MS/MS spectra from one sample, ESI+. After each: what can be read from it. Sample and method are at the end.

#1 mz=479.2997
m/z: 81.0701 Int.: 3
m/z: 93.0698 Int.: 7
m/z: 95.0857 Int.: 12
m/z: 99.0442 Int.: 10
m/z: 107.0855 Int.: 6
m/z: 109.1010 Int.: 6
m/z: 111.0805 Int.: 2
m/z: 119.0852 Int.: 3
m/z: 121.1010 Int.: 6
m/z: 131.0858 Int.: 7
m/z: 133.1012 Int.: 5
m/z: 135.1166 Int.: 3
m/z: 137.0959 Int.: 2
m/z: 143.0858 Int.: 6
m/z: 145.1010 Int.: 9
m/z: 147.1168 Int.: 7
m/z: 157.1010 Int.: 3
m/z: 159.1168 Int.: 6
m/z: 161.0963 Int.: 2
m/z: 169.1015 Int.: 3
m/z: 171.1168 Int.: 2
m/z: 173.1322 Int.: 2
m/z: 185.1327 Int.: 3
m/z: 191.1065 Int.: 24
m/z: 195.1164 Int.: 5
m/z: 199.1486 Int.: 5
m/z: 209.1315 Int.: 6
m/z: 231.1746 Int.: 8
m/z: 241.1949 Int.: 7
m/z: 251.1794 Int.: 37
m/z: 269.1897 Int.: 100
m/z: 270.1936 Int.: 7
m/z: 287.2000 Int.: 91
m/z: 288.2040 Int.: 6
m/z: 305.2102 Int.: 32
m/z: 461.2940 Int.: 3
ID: C27H43O7+; most likely C27H42O7 as [M+H]+. No structure assigned. Confidence 0.94. Eluted at 283 s.
Peak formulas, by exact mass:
m/z 93.0698 C7H9+
m/z 95.0857 C7H11+
m/z 99.0442 C5H7O2+
m/z 107.0855 C8H11+
m/z 109.1010 C8H13+
m/z 121.1010 C9H13+
m/z 131.0858 C10H11+
m/z 133.1012 C10H13+
m/z 143.0858 C11H11+
m/z 145.1010 C11H13+
m/z 147.1168 C11H15+
m/z 159.1168 C12H15+
m/z 191.1065 C12H15O2+
m/z 195.1164 C15H15+
m/z 199.1486 C15H19+
m/z 209.1315 C16H17+
m/z 231.1746 C16H23O+
m/z 241.1949 C18H25+
m/z 251.1794 C19H23+
m/z 269.1897 C19H25O+
m/z 287.2000 C19H27O2+
m/z 305.2102 C19H29O3+

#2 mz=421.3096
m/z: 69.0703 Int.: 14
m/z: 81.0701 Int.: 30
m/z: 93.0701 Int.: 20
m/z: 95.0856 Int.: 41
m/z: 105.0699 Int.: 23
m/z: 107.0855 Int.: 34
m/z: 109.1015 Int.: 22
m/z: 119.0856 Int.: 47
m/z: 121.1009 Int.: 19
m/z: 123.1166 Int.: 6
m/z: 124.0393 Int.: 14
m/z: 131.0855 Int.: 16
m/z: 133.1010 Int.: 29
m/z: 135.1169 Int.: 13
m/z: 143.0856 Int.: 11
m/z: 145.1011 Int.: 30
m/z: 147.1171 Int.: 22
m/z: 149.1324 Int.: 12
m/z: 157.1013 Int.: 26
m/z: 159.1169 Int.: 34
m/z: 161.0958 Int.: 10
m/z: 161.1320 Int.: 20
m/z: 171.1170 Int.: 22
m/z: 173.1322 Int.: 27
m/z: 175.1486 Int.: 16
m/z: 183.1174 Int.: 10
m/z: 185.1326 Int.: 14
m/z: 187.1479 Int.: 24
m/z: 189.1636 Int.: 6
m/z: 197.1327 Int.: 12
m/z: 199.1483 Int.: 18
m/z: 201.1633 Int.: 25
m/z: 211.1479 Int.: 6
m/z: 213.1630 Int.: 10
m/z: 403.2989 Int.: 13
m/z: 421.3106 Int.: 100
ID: Ion formula C29H41O2+; adduct and structure open. Confidence 1.00. Eluted at 283 s.
Peak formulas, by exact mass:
m/z 69.0703 C5H9+
m/z 81.0701 C6H9+
m/z 93.0701 C7H9+
m/z 95.0856 C7H11+
m/z 105.0699 C8H9+
m/z 107.0855 C8H11+
m/z 109.1015 C8H13+
m/z 119.0856 C9H11+
m/z 121.1009 C9H13+
m/z 123.1166 C9H15+
m/z 131.0855 C10H11+
m/z 133.1010 C10H13+
m/z 135.1169 C10H15+
m/z 143.0856 C11H11+
m/z 145.1011 C11H13+
m/z 147.1171 C11H15+
m/z 149.1324 C11H17+
m/z 157.1013 C12H13+
m/z 159.1169 C12H15+
m/z 161.0958 C11H13O+
m/z 161.1320 C12H17+
m/z 171.1170 C13H15+
m/z 173.1322 C13H17+
m/z 175.1486 C13H19+
m/z 183.1174 C14H15+
m/z 185.1326 C14H17+
m/z 187.1479 C14H19+
m/z 189.1636 C14H21+
m/z 197.1327 C15H17+
m/z 199.1483 C15H19+
m/z 201.1633 C15H21+
m/z 211.1479 C16H19+
m/z 213.1630 C16H21+
m/z 403.2989 C29H39O+ (loss of H2O)
m/z 421.3106 C29H41O2+ (precursor)

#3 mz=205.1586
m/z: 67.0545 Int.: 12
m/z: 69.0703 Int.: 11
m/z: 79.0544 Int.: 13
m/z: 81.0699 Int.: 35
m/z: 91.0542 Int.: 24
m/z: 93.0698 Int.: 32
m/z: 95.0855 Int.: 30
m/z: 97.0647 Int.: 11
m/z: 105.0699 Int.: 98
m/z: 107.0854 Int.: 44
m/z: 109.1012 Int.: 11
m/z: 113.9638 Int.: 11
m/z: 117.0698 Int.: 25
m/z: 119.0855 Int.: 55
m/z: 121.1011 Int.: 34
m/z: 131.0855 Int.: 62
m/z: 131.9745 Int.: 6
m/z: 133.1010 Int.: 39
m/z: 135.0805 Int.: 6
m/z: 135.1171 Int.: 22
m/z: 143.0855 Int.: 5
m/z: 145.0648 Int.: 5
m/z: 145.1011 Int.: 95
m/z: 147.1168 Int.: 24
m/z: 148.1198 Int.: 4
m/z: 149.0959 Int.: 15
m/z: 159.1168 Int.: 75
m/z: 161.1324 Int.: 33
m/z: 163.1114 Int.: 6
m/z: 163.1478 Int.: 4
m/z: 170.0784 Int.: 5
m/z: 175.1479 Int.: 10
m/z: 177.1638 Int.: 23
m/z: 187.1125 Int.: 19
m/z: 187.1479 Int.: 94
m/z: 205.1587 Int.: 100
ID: Ion formula C14H21O+; adduct and structure open. Confidence 1.00. Eluted at 283 s.
Peak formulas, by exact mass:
m/z 67.0545 C5H7+
m/z 69.0703 C5H9+
m/z 79.0544 C6H7+
m/z 81.0699 C6H9+
m/z 91.0542 C7H7+
m/z 93.0698 C7H9+
m/z 95.0855 C7H11+
m/z 97.0647 C6H9O+
m/z 105.0699 C8H9+
m/z 107.0854 C8H11+ (loss of C6H10O)
m/z 109.1012 C8H13+ (loss of C6H8O)
m/z 117.0698 C9H9+ (loss of C5H12O)
m/z 119.0855 C9H11+ (loss of C5H10O)
m/z 121.1011 C9H13+ (loss of C5H8O)
m/z 131.0855 C10H11+ (loss of C4H10O)
m/z 133.1010 C10H13+ (loss of C4H8O)
m/z 135.0805 C9H11O+ (loss of C5H10)
m/z 135.1171 C10H15+ (loss of C4H6O)
m/z 143.0855 C11H11+ (loss of C3H10O)
m/z 145.1011 C11H13+ (loss of C3H8O)
m/z 147.1168 C11H15+ (loss of C3H6O)
m/z 149.0959 C10H13O+ (loss of C4H8)
m/z 159.1168 C12H15+ (loss of C2H6O)
m/z 161.1324 C12H17+ (loss of C2H4O)
m/z 163.1114 C11H15O+ (loss of C3H6)
m/z 163.1478 C12H19+ (loss of C2H2O)
m/z 175.1479 C13H19+ (loss of CH2O)
m/z 177.1638 C13H21+ (loss of CO)
m/z 187.1479 C14H19+ (loss of H2O)
m/z 205.1587 C14H21O+ (precursor)

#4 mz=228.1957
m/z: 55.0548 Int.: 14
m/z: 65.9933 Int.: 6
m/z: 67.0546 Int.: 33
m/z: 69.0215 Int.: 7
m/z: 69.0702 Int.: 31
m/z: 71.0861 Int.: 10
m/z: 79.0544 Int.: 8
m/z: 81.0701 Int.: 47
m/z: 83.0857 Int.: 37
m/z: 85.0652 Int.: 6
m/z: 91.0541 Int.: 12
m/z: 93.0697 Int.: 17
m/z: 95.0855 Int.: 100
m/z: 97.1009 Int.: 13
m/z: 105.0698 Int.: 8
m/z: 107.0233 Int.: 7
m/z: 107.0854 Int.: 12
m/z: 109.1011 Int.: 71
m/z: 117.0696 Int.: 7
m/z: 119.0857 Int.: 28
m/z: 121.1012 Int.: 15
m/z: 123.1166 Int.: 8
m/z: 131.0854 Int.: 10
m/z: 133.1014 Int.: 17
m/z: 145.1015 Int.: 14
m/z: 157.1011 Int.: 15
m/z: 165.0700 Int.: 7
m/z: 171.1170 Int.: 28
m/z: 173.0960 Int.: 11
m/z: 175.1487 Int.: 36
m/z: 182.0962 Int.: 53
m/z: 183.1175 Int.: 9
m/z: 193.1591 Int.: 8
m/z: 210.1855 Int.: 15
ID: Ion formula C13H26NO2+; adduct and structure open. Confidence 0.99. Eluted at 285 s.
Peak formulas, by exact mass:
m/z 55.0548 C4H7+
m/z 67.0546 C5H7+
m/z 69.0702 C5H9+
m/z 71.0861 C5H11+
m/z 79.0544 C6H7+
m/z 81.0701 C6H9+
m/z 83.0857 C6H11+
m/z 85.0652 C5H9O+
m/z 91.0541 C7H7+
m/z 93.0697 C7H9+
m/z 95.0855 C7H11+
m/z 97.1009 C7H13+
m/z 105.0698 C8H9+
m/z 107.0854 C8H11+
m/z 109.1011 C8H13+
m/z 117.0696 C9H9+
m/z 119.0857 C9H11+
m/z 121.1012 C9H13+
m/z 123.1166 C9H15+
m/z 133.1014 C10H13+ (loss of C3H13NO2)
m/z 175.1487 C13H19+ (loss of 2 H2O + NH3)
m/z 193.1591 C13H21O+ (loss of H2O + NH3)
m/z 210.1855 C13H24NO+ (loss of H2O)

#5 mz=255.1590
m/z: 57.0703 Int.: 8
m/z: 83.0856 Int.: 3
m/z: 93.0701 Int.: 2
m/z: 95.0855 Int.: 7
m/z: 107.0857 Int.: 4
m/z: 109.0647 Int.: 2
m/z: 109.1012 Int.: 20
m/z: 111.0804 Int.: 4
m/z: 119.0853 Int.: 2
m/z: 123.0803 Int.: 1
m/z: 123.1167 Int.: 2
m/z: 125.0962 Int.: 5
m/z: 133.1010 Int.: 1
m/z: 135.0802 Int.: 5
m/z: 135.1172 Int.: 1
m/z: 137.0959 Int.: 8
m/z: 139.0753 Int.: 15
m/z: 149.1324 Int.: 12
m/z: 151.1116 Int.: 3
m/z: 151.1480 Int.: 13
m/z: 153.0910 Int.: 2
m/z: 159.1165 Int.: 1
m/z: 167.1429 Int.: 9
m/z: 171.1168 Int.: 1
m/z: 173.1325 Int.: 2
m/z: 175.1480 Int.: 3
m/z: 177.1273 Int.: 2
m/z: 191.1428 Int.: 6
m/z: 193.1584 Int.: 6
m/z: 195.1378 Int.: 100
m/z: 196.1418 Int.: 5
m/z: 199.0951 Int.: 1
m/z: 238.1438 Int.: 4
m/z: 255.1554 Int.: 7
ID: C14H23O4+; most likely C14H22O4 as [M+H]+. No structure assigned. Confidence 0.91. Eluted at 286 s.
Peak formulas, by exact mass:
m/z 57.0703 C4H9+
m/z 95.0855 C7H11+
m/z 107.0857 C8H11+
m/z 109.1012 C8H13+
m/z 125.0962 C8H13O+
m/z 135.0802 C9H11O+
m/z 137.0959 C9H13O+
m/z 139.0753 C8H11O2+
m/z 149.1324 C11H17+
m/z 151.1480 C11H19+
m/z 167.1429 C11H19O+ (loss of C3H4O3)
m/z 191.1428 C13H19O+ (loss of CH2O2 + H2O)
m/z 193.1584 C13H21O+ (loss of CH2O3)
m/z 195.1378 C12H19O2+ (loss of C2H4O2)

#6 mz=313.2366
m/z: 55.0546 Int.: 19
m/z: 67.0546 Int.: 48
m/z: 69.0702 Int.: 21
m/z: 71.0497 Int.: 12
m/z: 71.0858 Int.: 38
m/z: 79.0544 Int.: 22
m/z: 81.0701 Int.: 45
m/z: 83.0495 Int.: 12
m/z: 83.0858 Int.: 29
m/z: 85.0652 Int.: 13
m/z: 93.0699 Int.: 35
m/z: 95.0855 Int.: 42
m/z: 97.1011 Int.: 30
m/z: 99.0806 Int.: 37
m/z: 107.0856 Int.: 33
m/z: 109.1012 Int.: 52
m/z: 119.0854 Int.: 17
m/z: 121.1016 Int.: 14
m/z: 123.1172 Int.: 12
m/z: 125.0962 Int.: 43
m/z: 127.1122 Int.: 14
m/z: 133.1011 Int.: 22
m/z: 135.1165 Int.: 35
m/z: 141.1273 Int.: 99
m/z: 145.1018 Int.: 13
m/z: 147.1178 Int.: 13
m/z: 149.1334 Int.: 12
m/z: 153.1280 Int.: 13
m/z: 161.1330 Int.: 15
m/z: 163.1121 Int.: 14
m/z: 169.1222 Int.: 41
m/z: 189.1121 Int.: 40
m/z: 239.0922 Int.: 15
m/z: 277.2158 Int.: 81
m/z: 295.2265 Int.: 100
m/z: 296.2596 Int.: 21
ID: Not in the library, but it fragments like FA 18:2;O offset by +15.9949 = +O. (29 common, 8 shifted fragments) That gives C18H32O4 ([M+H]+). Treat the relationship as a lead only. Eluted at 286 s.
Peak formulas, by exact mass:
m/z 55.0546 C4H7+
m/z 67.0546 C5H7+
m/z 69.0702 C5H9+
m/z 71.0497 C4H7O+
m/z 71.0858 C5H11+
m/z 79.0544 C6H7+
m/z 81.0701 C6H9+
m/z 83.0495 C5H7O+
m/z 83.0858 C6H11+
m/z 85.0652 C5H9O+
m/z 93.0699 C7H9+
m/z 95.0855 C7H11+
m/z 97.1011 C7H13+
m/z 99.0806 C6H11O+
m/z 107.0856 C8H11+
m/z 109.1012 C8H13+
m/z 119.0854 C9H11+
m/z 121.1016 C9H13+
m/z 123.1172 C9H15+
m/z 125.0962 C8H13O+
m/z 127.1122 C8H15O+
m/z 133.1011 C10H13+
m/z 135.1165 C10H15+
m/z 145.1018 C11H13+
m/z 147.1178 C11H15+
m/z 149.1334 C11H17+
m/z 153.1280 C10H17O+
m/z 161.1330 C12H17+
m/z 163.1121 C11H15O+
m/z 169.1222 C10H17O2+
m/z 189.1121 C9H17O4+
m/z 277.2158 C18H29O2+ (loss of 2 H2O)
m/z 295.2265 C18H31O3+ (loss of H2O)

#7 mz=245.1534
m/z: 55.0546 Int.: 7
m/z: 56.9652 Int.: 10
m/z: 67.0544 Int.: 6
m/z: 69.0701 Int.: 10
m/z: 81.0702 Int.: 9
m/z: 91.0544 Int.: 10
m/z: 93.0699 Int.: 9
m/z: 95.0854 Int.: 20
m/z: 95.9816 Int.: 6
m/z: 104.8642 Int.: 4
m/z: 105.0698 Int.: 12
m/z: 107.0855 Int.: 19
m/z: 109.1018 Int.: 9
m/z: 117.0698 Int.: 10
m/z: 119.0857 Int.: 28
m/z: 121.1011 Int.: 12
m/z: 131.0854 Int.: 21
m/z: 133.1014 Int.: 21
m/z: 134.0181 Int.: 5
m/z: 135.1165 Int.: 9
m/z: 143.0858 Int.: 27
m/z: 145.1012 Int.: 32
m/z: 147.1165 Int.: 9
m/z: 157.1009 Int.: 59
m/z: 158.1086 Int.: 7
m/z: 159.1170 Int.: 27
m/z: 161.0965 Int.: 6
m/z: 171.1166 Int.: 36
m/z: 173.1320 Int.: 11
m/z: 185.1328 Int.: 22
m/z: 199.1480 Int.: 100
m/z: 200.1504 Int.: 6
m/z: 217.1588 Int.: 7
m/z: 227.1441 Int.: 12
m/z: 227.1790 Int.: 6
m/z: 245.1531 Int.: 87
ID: Ion formula C16H21O2+; adduct and structure open. Confidence 0.99. Eluted at 287 s.
Peak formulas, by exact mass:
m/z 55.0546 C4H7+
m/z 67.0544 C5H7+
m/z 69.0701 C5H9+
m/z 81.0702 C6H9+
m/z 91.0544 C7H7+
m/z 93.0699 C7H9+
m/z 95.0854 C7H11+
m/z 105.0698 C8H9+
m/z 107.0855 C8H11+
m/z 109.1018 C8H13+
m/z 117.0698 C9H9+
m/z 119.0857 C9H11+
m/z 121.1011 C9H13+
m/z 131.0854 C10H11+
m/z 133.1014 C10H13+
m/z 135.1165 C10H15+
m/z 143.0858 C11H11+
m/z 145.1012 C11H13+
m/z 147.1165 C11H15+ (loss of C5H6O2)
m/z 157.1009 C12H13+ (loss of C4H8O2)
m/z 159.1170 C12H15+ (loss of C4H6O2)
m/z 161.0965 C11H13O+ (loss of C5H8O)
m/z 171.1166 C13H15+ (loss of C3H6O2)
m/z 173.1320 C13H17+ (loss of C3H4O2)
m/z 185.1328 C14H17+ (loss of C2H4O2)
m/z 199.1480 C15H19+ (loss of CH2O2)
m/z 217.1588 C15H21O+ (loss of CO)
m/z 227.1441 C16H19O+ (loss of H2O)
m/z 245.1531 C16H21O2+ (precursor)

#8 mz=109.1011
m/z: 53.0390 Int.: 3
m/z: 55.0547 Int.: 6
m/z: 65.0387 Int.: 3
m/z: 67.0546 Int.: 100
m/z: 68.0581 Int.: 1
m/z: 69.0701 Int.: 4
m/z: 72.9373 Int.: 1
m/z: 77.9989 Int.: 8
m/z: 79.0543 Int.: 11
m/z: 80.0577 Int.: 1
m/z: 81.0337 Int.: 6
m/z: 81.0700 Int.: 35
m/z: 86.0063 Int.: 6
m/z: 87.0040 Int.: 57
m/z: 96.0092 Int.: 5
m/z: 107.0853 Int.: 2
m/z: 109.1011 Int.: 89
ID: Ion formula C8H13+; adduct and structure open. Confidence 1.00. Eluted at 287 s.
Peak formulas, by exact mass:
m/z 55.0547 C4H7+ (loss of C4H6)
m/z 67.0546 C5H7+ (loss of C3H6)
m/z 69.0701 C5H9+ (loss of C3H4)
m/z 79.0543 C6H7+ (loss of C2H6)
m/z 81.0700 C6H9+ (loss of C2H4)
m/z 109.1011 C8H13+ (precursor)

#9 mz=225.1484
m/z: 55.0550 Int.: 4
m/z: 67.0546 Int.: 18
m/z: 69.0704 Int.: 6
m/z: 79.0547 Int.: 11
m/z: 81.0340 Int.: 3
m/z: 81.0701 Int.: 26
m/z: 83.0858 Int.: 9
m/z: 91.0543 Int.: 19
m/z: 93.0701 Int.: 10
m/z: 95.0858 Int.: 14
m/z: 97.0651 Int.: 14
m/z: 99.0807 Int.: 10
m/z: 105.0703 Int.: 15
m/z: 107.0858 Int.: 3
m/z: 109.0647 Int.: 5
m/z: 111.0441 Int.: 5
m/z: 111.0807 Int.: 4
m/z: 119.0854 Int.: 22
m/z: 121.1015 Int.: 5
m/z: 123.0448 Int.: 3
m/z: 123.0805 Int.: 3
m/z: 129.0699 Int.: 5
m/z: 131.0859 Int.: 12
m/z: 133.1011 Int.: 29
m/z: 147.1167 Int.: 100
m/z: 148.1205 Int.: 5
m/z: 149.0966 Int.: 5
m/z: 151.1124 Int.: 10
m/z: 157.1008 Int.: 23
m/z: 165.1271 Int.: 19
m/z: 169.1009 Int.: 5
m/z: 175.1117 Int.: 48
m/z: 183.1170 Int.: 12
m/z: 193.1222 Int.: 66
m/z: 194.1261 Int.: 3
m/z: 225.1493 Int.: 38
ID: C13H21O3+; most likely C13H20O3 as [M+H]+. No structure assigned. Confidence 0.76. Eluted at 288 s.
Peak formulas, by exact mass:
m/z 55.0550 C4H7+
m/z 67.0546 C5H7+
m/z 69.0704 C5H9+
m/z 79.0547 C6H7+
m/z 81.0701 C6H9+
m/z 83.0858 C6H11+
m/z 91.0543 C7H7+
m/z 93.0701 C7H9+
m/z 95.0858 C7H11+
m/z 97.0651 C6H9O+
m/z 99.0807 C6H11O+
m/z 105.0703 C8H9+
m/z 109.0647 C7H9O+
m/z 111.0441 C6H7O2+
m/z 119.0854 C9H11+
m/z 121.1015 C9H13+
m/z 129.0699 C10H9+ (loss of C3H12O3)
m/z 131.0859 C10H11+ (loss of C3H10O3)
m/z 133.1011 C10H13+ (loss of C3H8O3)
m/z 147.1167 C11H15+ (loss of C2H6O3)
m/z 149.0966 C10H13O+ (loss of C3H8O2)
m/z 151.1124 C10H15O+ (loss of C3H6O2)
m/z 157.1008 C12H13+ (loss of CH8O3)
m/z 165.1271 C11H17O+ (loss of C2H4O2)
m/z 175.1117 C12H15O+ (loss of CH6O2)
m/z 193.1222 C12H17O2+ (loss of CH4O)
m/z 225.1493 C13H21O3+ (precursor)
Ranked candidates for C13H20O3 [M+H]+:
6% Methyl jasmonate, CCC=CCC1C(=O)CCC1CC(=O)OC
6% methyl 7-(5-oxocyclopenten-1-yl)heptanoate, COC(=O)CCCCCCC1=CCCC1=O
88% something else

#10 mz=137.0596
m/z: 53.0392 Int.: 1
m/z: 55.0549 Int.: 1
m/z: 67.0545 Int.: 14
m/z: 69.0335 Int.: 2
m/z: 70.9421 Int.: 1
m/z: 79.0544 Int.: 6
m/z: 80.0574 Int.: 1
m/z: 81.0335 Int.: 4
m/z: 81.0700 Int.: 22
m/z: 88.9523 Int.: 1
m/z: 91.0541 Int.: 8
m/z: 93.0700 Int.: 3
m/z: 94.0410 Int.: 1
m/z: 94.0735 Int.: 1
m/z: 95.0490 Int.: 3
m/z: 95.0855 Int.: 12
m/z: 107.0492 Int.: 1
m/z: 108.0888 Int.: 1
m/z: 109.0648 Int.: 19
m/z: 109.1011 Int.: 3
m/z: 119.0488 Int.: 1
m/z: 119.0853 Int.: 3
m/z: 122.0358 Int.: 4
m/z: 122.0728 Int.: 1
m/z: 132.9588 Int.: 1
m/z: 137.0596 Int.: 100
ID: Ion formula C8H9O2+; adduct and structure open. Confidence 1.00. Eluted at 289 s.
Peak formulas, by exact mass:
m/z 53.0392 C4H5+ (loss of C4H4O2)
m/z 67.0545 C5H7+ (loss of C3H2O2)
m/z 69.0335 C4H5O+ (loss of C4H4O)
m/z 79.0544 C6H7+ (loss of C2H2O2)
m/z 81.0335 C5H5O+ (loss of C3H4O)
m/z 81.0700 C6H9+ (loss of C2O2)
m/z 91.0541 C7H7+ (loss of CH2O2)
m/z 93.0700 C7H9+ (loss of CO2)
m/z 95.0490 C6H7O+ (loss of C2H2O)
m/z 109.0648 C7H9O+ (loss of CO)
m/z 122.0358 C7H6O2+•
m/z 137.0596 C8H9O2+ (precursor)

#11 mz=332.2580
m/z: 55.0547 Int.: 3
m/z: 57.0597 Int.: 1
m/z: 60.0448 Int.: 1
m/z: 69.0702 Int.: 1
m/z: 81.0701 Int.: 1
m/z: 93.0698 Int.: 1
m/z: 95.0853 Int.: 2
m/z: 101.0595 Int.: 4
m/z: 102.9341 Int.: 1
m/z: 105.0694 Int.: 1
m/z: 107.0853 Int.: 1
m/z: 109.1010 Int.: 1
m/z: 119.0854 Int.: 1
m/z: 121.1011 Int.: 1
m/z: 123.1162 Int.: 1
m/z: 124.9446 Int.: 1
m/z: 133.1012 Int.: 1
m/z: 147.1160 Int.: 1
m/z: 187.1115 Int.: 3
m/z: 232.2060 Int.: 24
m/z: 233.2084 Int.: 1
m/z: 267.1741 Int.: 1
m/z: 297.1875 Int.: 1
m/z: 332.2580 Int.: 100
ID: Ion formula C21H34NO2+; adduct and structure open. Confidence 1.00. Eluted at 289 s.
Peak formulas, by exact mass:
m/z 55.0547 C4H7+
m/z 60.0448 C2H6NO+
m/z 69.0702 C5H9+
m/z 81.0701 C6H9+
m/z 93.0698 C7H9+
m/z 95.0853 C7H11+
m/z 101.0595 C5H9O2+
m/z 107.0853 C8H11+
m/z 109.1010 C8H13+
m/z 133.1012 C10H13+
m/z 147.1160 C11H15+
m/z 187.1115 C13H15O+
m/z 232.2060 C16H26N+
m/z 332.2580 C21H34NO2+ (precursor)
Ranked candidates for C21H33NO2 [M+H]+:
11% CC=C(C)C(=O)OC1CC2CC(C)CC34C2CCCN3CCCC14 (in silico)
89% something else

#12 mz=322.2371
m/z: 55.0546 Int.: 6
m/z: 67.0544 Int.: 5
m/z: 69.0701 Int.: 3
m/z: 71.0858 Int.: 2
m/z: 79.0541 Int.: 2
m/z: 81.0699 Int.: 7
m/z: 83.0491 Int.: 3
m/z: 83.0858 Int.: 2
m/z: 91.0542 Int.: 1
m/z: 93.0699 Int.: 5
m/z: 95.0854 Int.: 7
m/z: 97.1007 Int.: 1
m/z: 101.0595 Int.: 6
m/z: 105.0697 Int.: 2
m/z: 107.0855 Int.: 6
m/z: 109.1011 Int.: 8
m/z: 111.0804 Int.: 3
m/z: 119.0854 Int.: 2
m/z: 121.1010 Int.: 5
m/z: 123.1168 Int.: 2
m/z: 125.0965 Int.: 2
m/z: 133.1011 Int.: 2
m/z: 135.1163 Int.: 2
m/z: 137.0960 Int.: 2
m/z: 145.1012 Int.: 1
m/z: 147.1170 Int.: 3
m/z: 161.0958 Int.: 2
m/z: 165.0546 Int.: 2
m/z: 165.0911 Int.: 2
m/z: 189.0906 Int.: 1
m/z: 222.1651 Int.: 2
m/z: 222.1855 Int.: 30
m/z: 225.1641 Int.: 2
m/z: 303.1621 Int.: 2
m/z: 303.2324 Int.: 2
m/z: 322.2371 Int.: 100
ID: Ion formula C19H32NO3+; adduct and structure open. Confidence 0.99. Eluted at 289 s.
Peak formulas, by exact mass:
m/z 55.0546 C4H7+
m/z 67.0544 C5H7+
m/z 69.0701 C5H9+
m/z 71.0858 C5H11+
m/z 79.0541 C6H7+
m/z 81.0699 C6H9+
m/z 83.0491 C5H7O+
m/z 83.0858 C6H11+
m/z 91.0542 C7H7+
m/z 93.0699 C7H9+
m/z 95.0854 C7H11+
m/z 97.1007 C7H13+
m/z 101.0595 C5H9O2+
m/z 105.0697 C8H9+
m/z 107.0855 C8H11+
m/z 109.1011 C8H13+
m/z 111.0804 C7H11O+
m/z 119.0854 C9H11+
m/z 121.1010 C9H13+
m/z 123.1168 C9H15+
m/z 125.0965 C8H13O+
m/z 133.1011 C10H13+
m/z 135.1163 C10H15+
m/z 137.0960 C9H13O+
m/z 145.1012 C11H13+
m/z 147.1170 C11H15+
m/z 161.0958 C11H13O+
m/z 165.0546 C9H9O3+
m/z 165.0911 C10H13O2+
m/z 222.1855 C14H24NO+
m/z 225.1641 C17H21+ (loss of C2H11NO3)
m/z 322.2371 C19H32NO3+ (precursor)

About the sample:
Organism or sample type: Mus musculus
Instrument: Q Exactive
Treatment: MV
Time: pre sleep deprivation
Strain: C57BL/6N
Method: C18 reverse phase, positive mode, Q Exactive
Material: stool
Extract: methanol-water (1:1)
Latitude and longitude as deposited: 42.06 N, 87.67 W
Sleep: sleep deprivation
Study: ONR Primary - Stool
Keywords: sleep, GNPS, ONR, Stool, Metabolomics
